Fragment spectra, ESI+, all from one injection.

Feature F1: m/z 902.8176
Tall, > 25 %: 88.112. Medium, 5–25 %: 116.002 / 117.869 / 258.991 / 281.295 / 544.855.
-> Composition C57H108NO6+; not identified further. Class: Glycerolipids.

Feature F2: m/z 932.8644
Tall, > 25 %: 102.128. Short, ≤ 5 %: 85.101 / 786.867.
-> Composition C59H114NO6+; not identified further. Class: Glycerolipids.
Fragment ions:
85.101 C6H13+

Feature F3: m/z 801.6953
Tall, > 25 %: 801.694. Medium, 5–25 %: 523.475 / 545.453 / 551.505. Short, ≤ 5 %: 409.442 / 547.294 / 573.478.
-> C49H94NaO6+; most likely C49H94O6 as [M+Na]+. No structure assigned. Class: Glycerolipids.
Fragment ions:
409.442 C28H57O+
523.475 C33H63O4+
545.453 C33H62NaO4+
551.505 C35H67O4+
801.694 C49H94NaO6+ precursor

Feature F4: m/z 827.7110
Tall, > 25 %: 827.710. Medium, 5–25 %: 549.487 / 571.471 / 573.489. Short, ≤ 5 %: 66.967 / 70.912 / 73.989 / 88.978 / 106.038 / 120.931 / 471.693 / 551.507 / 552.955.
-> Best ion formula, uncertain: C51H96NaO6+.
Fragment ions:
571.471 C35H64NaO4+
827.710 C51H96NaO6+ precursor

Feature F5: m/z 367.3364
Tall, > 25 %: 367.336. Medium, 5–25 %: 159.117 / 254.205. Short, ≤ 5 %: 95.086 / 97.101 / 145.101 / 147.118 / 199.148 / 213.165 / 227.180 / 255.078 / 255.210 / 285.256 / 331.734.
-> Composition C27H43+; not identified further. Class: Steroids and steroid derivatives.
Fragment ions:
95.086 C7H11+
97.101 C7H13+
145.101 C11H13+
147.118 C11H15+
159.117 C12H15+
199.148 C15H19+
213.165 C16H21+
227.180 C17H23+
367.336 C27H43+ precursor
Ranked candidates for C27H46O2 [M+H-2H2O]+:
0.11 15alpha-Hydroxycholestene, CC(C)CCCC(C)C1CC(O)C2=C3CCC4CC(O)CCC4(C)C3CCC21C
0.10 CC(C)CCCC(C)C1CCC2(O)C3CC=C4CC(O)CCC4(C)C3CCC12C
0.04 7alpha-Hydroxycholesterol, CC(C)CCCC(C)C1CCC2C3C(O)C=C4CC(O)CCC4(C)C3CCC12C
0.75 not listed

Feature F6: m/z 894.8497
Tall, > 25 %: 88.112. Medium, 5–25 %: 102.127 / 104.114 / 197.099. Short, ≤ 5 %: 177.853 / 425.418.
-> Composition C56H112NO6+; not identified further.

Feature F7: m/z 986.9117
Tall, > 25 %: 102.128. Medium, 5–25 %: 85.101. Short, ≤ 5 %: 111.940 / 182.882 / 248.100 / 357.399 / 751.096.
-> Composition C63H120NO6+; not identified further.
Fragment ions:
85.101 C6H13+

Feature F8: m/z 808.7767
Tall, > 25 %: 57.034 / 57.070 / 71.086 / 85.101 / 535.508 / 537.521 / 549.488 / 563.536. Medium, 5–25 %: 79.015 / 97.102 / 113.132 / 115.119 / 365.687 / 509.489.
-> C51H102NO5+; most likely C51H98O5 as [M+NH4]+. No structure assigned. Class: Glycerolipids.
Fragment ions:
57.034 C3H5O+
57.070 C4H9+
71.086 C5H11+
85.101 C6H13+
97.102 C7H13+
113.132 C8H17+
535.508 C35H67O3+

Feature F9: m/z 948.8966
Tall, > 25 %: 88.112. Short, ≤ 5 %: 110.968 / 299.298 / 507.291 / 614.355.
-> Composition C60H118NO6+; not identified further. Class: Glycerolipids.

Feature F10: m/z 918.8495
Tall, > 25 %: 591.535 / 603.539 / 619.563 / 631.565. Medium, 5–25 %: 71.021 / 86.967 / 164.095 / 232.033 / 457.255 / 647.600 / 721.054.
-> Level 3: TG 55:2 | C58H108O6 | [M+NH4]+.
Fragment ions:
591.535 C38H71O4+
631.565 C41H75O4+
647.600 C42H79O4+

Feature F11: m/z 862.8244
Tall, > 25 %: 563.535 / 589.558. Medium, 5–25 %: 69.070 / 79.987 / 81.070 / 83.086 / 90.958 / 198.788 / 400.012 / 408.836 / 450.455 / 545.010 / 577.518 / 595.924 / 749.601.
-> Best ion formula, uncertain: C55H108NO5+.
Fragment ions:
69.070 C5H9+
81.070 C6H9+
83.086 C6H11+
577.518 C37H69O4+
589.558 C39H73O3+

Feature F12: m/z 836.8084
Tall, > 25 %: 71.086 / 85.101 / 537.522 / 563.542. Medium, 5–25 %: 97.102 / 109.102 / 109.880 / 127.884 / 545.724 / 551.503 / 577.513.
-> Best ion formula, uncertain: C53H106NO5+.
Fragment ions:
71.086 C5H11+
85.101 C6H13+
97.102 C7H13+
109.102 C8H13+
551.503 C35H67O4+
563.542 C37H71O3+

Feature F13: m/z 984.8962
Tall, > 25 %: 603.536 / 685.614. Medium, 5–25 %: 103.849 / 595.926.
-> C63H118NO6+; most likely C63H114O6 as [M+NH4]+. No structure assigned. Class: Glycerolipids.
Fragment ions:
603.536 C39H71O4+
685.614 C45H81O4+

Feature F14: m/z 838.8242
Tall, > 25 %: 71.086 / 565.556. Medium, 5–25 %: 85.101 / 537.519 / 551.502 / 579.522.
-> Best ion formula, uncertain: C53H108NO5+.
Fragment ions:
71.086 C5H11+
85.101 C6H13+
565.556 C37H73O3+

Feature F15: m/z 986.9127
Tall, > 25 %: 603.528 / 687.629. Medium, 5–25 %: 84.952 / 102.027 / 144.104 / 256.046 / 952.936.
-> Best ion formula, uncertain: C63H120NO6+.
Fragment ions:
687.629 C45H83O4+

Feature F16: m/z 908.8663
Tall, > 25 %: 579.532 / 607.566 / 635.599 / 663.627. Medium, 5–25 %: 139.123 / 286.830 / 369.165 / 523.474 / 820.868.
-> Level 3: TG 54:0 | C57H110O6 | [M+NH4]+.
Fragment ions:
523.474 C33H63O4+
607.566 C39H75O4+
635.599 C41H79O4+
663.627 C43H83O4+

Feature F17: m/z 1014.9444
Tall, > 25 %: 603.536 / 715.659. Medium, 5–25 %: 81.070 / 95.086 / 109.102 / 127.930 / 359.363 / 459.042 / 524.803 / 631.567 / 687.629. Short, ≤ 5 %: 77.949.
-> triacylglycerol; TG 62:3; C65H120O6; [M+NH4]+.
Fragment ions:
81.070 C6H9+
95.086 C7H11+
109.102 C8H13+
603.536 C39H71O4+
631.567 C41H75O4+
687.629 C45H83O4+
715.659 C47H87O4+

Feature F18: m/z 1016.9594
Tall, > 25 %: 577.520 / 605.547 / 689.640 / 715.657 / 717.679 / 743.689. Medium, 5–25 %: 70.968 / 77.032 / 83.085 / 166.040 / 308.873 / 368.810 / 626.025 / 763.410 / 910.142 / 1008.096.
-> Lipid: TG 62:2 (C65H122O6, [M+NH4]+).
Fragment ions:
83.085 C6H11+
577.520 C37H69O4+
717.679 C47H89O4+
743.689 C49H91O4+

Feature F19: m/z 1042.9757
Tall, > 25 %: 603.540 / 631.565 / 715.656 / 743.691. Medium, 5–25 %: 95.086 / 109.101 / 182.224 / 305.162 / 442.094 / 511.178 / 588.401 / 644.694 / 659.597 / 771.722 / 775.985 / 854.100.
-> C67H128NO6+; most likely C67H124O6 as [M+NH4]+. No structure assigned. Class: Glycerolipids.
Fragment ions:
95.086 C7H11+
109.101 C8H13+
631.565 C41H75O4+
659.597 C43H79O4+
743.691 C49H91O4+
771.722 C51H95O4+

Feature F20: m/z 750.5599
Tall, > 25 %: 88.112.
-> No annotation.

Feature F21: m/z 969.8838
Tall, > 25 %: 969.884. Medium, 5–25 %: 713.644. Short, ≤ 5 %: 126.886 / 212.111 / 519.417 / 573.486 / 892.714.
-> Best ion formula, uncertain: C61H118NaO6+.
Fragment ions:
573.486 C35H66NaO4+
713.644 C45H86NaO4+
969.884 C61H118NaO6+ precursor

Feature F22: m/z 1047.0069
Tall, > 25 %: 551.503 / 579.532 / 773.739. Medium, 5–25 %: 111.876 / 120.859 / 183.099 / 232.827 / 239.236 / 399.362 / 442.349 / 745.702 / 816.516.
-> C67H132NO6+; most likely C67H128O6 as [M+NH4]+. No structure assigned. Class: Glycerolipids.
Fragment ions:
239.236 C16H31O+
399.362 C28H47O+
773.739 C51H97O4+

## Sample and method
Species: Homo sapiens
Acquired on: Thermo Q Exactive Orbitrap
Genotype: THEM6 knockout 1 (CRISPR)
Material: prostate cancer cells
Strain: 22Rv1
Extract: butanol-methanol 1:1
Sample metadata: condition: 22rv1_T6_KO1; chromatography: Reversed phase; Acquity CSH C18 (100 x 2.1mm, 1.7um)
Title: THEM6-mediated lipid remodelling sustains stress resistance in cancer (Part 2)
